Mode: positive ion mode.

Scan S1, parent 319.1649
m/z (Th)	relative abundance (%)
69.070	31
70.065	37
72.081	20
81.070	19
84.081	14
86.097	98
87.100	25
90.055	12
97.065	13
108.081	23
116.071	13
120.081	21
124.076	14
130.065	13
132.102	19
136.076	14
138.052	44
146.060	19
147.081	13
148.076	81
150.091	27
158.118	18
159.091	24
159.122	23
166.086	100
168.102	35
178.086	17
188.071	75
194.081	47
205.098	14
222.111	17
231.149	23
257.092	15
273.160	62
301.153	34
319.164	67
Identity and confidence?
C17H23N2O4+; most likely C17H22N2O4 as [M+H]+. No structure assigned. Confidence 0.82. Eluted at 2.5 min.

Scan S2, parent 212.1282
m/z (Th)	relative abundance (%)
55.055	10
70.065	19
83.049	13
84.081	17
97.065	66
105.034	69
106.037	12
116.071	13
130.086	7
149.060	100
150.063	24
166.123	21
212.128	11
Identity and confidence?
C11H18NO3+; most likely C11H17NO3 as [M+H]+. No structure assigned. Likely class: Carboxylic acids and derivatives. Confidence 0.94. Eluted at 2.5 min.

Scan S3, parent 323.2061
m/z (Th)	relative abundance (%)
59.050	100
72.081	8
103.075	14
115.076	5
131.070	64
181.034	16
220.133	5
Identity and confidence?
Main product ions: 131.070 C6H11O3+, 59.050 C3H7O+. C15H31O7+; most likely C15H30O7 as [M+H]+. No structure assigned. Confidence 0.93. Eluted at 2.5 min.

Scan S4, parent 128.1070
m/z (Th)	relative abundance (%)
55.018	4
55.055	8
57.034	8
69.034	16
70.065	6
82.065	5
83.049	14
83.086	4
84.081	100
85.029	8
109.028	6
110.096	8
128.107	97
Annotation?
Fragments: 110.096 C7H12N+, 84.081 C5H10N+, 83.049 C5H7O+, 69.034 C4H5O+, 57.034 C3H5O+, 55.055 C4H7+. Composition C7H14NO+; not identified further. Confidence 1.00. Eluted at 2.5 min.

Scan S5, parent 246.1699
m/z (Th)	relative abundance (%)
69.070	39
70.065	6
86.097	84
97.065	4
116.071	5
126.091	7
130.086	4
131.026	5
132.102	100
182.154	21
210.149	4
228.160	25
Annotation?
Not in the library, but it fragments like 3-hydroxypentanoyl leucine (CCC(O)CC(=O)NC(CC(C)C)C(=O)O) offset by +14.0157 = +CH2. Likely C12H23NO4, observed as [M+H]+. Suggests one more CH2 (methylated form or homolog). Treat the relationship as a lead only. Eluted at 2.5 min.

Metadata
Source given for the study: environmental samples
Mass spectrometer: Q Exactive
Preparation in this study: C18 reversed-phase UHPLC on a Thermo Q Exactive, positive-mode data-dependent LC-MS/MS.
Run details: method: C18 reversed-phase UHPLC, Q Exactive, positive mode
Title: EMP 500 Metabolomics
Tags: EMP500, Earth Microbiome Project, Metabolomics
